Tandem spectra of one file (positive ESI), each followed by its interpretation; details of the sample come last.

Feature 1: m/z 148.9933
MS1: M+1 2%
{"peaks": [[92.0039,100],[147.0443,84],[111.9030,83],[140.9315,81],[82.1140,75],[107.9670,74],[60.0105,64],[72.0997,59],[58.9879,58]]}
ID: Not annotated. Eluted at 1681 s. CE 53.

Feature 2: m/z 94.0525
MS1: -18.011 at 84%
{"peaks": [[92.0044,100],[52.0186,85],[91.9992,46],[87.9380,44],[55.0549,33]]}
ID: Not annotated. Eluted at 1710 s. CE 53.

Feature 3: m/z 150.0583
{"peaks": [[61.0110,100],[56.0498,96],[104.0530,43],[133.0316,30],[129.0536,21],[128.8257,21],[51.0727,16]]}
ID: Not annotated. Eluted at 1623 s. CE 53.

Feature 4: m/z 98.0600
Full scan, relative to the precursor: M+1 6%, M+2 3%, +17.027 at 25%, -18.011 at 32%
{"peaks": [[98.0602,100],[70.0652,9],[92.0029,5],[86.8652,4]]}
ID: Composition C5H8NO+; not identified further. (p = 0.92). Eluted at 1977 s. CE 53.
Structure candidates for C5H9NO2 [M+H-H2O]+, most likely first: Proline, O=C(O)C1CCCN1, p=10% | something else, p=90%
Peak assignments: 98.0602 C5H8NO+ precursor | 70.0652 C4H8N+ (CO lost)

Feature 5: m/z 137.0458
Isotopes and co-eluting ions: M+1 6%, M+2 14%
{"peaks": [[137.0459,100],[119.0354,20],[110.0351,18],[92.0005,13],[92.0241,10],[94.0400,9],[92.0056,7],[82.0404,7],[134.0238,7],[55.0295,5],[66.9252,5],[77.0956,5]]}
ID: C5H5N4O+; most likely C5H4N4O as [M+H]+. No structure assigned. (p = 0.94). Eluted at 1970 s. CE 53.
Structure candidates for C5H4N4O [M+H]+, most likely first: Allopurinol, Oc1ncnc2n[nH]cc12, p=26% | Hypoxanthine, Oc1ncnc2nc[nH]c12, p=25% | 2-Hydroxypurine, O=c1ncc2[nH]cnc2[nH]1, p=6% | something else, p=43%
Peak assignments: 137.0459 C5H5N4O+ precursor | 119.0354 C5H3N4+ (H2O lost) | 110.0351 C4H4N3O+ (HCN lost) | 94.0400 C4H4N3+ (HNCO lost) | 92.0241 C4H2N3+ (CH3NO lost) | 92.0005 C4N2O+• | 82.0404 C3H4N3+ (C2HNO lost) | 55.0295 C2H3N2+ (C3H2N2O lost)

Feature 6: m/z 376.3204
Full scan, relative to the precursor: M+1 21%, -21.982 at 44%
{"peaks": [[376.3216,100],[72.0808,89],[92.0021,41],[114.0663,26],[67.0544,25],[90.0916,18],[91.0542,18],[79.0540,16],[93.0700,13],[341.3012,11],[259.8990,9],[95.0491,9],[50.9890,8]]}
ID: C24H42NO2+; most likely C24H41NO2 as [M+H]+. No structure assigned. Class: Fatty Acyls. (p = 0.91). Eluted at 1617 s. CE 53.
Structure candidates for C24H41NO2 [M+H]+, most likely first: CCCCCC=CCC=CCC=CCC=CCCCC(=O)OCCN(C)C, p=46% | CCCCCCC#CC1CCCC1CC=CCCCC(=O)OCCN(C)C, p=9% | N-(4-hydroxybutyl)icosa-5,8,11,14-tetraenamide, CCCCCC=CCC=CCC=CCC=CCCCC(=O)NCCCCO, p=8% | something else, p=37%
Peak assignments: 376.3216 C24H42NO2+ precursor | 95.0491 C6H7O+ | 93.0700 C7H9+ | 91.0542 C7H7+ | 90.0916 C4H12NO+ | 79.0540 C6H7+ | 72.0808 C4H10N+ | 67.0544 C5H7+

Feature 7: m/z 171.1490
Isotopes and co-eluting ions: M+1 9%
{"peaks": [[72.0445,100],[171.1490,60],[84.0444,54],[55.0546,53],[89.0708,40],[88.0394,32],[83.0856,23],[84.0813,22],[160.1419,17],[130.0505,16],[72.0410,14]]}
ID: C9H19N2O+; most likely C9H18N2O as [M+H]+. No structure assigned. (p = 0.71). Eluted at 1604 s. CE 53.
Structure candidates for C9H18N2O [M+H]+, most likely first: 3-Cyclohexyl-1,1-dimethylurea, CN(C)C(=O)NC1CCCCC1, p=11% | something else, p=89%
Peak assignments: 171.1490 C9H19N2O+ precursor | 89.0708 C3H9N2O+ (C6H10 lost) | 84.0813 C5H10N+ (C4H9NO lost) | 84.0444 C4H6NO+ (C5H13N lost) | 83.0856 C6H11+ (C3H8N2O lost) | 72.0445 C3H6NO+ (C6H13N lost) | 55.0546 C4H7+ (C5H12N2O lost)

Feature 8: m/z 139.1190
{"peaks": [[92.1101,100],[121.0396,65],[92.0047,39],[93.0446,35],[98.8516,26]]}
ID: Unassigned. Eluted at 1672 s. CE 53.

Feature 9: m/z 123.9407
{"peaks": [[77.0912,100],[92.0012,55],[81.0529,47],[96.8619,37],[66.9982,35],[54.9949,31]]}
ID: No confident match or formula. Eluted at 1691 s. CE 53.

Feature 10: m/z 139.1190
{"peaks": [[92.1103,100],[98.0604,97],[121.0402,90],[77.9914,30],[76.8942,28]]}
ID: Unassigned. Eluted at 1858 s. CE 53.

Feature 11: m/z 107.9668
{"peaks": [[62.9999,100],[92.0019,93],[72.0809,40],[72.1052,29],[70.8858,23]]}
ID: Not annotated. Eluted at 1706 s. CE 53.

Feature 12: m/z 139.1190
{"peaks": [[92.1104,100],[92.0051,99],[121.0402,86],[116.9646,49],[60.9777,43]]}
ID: Unknown. Eluted at 1694 s. CE 53.

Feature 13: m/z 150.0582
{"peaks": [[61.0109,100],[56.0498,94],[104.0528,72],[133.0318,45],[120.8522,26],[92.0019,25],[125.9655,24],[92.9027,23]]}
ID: No annotation. Eluted at 1668 s. CE 53.

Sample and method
Organism or sample type: Mus musculus
Instrument: Thermo Q Exactive Orbitrap
Sample metadata: treatment: intracerebroventricular leptin; time: 4 h after injection; material: duodenum intestinal content; dose: 3 µg per mouse; chromatography: HILIC; Merck SeQuant ZIC-HILIC (150 x 2.1 mm, 5 µm); treatment group: Leptin
Study: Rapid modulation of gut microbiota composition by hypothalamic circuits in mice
